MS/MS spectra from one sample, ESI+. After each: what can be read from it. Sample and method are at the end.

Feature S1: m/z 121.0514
{"mzs": [43.029, 52.018, 67.029, 94.040, 121.051], "intensities": [1, 3, 12, 43, 100], "ion": ["", "C3H2N+ loss of C2H3N3", "C3H3N2+ loss of C2H2N2", "C4H4N3+ loss of HCN", "C5H5N4+ precursor"]}
ID: Neutral formula C5H4N4 ([M+H]+); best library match Purine, SMILES c1ncc2nc[nH]c2n1. (Imidazopyrimidines). RT = 12.8 min

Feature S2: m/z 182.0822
{"mzs": [41.038, 43.017, 45.033, 53.039, 66.033, 68.049, 78.034, 87.045, 96.044], "intensities": [26, 74, 100, 3, 3, 8, 8, 7, 52], "ion": ["C3H5+", "C2H3O+", "C2H5O+", "", "", "C4H6N+", "C5H4N+", "C4H7O2+ loss of C5H5NO", "C5H6NO+ loss of C4H6O2"]}
ID: Ion formula probably C9H12NO3+. RT = 12.7 min.
Chance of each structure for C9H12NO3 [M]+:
O=C(O)CCC[n+]1cccc(O)c1 (in silico) (0.18)
not listed (0.82)

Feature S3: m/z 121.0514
{"mzs": [43.029, 52.018, 67.029, 94.040, 121.051], "intensities": [1, 3, 12, 48, 100], "ion": ["", "C3H2N+ loss of C2H3N3", "C3H3N2+ loss of C2H2N2", "C4H4N3+ loss of HCN", "C5H5N4+ precursor"]}
ID: C5H4N4, seen as [M+H]+. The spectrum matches Purine, c1ncc2nc[nH]c2n1 (MSI level 2). Belongs to Imidazopyrimidines. RT = 12.8 min

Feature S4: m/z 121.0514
{"mzs": [40.018, 43.029, 52.018, 67.029, 94.040, 121.051], "intensities": [41, 4, 22, 100, 30, 5], "ion": ["C2H2N+ loss of C3H3N3", "", "C3H2N+ loss of C2H3N3", "C3H3N2+ loss of C2H2N2", "C4H4N3+ loss of HCN", "C5H5N4+ precursor"]}
ID: [M+H]+, C5H4N4, c1ncc2nc[nH]c2n1, Purine [level 2]. RT = 12.8 min

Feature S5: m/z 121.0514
{"mzs": [40.018, 43.028, 52.018, 67.029, 94.040, 121.051], "intensities": [38, 5, 21, 100, 27, 6], "ion": ["C2H2N+ loss of C3H3N3", "", "C3H2N+ loss of C2H3N3", "C3H3N2+ loss of C2H2N2", "C4H4N3+ loss of HCN", "C5H5N4+ precursor"]}
ID: C5H4N4, seen as [M+H]+. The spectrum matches Purine, [nH]1cnc2cncnc12 (MSI level 2). Belongs to Organoheterocyclic compounds / Imidazopyrimidines. RT = 12.8 min

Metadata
Organism: Mus musculus
Instrument: Agilent 6545 series quadrupole
Mouse group: B
Time: day 5
Material: feces
Strain: C57BL/6
Data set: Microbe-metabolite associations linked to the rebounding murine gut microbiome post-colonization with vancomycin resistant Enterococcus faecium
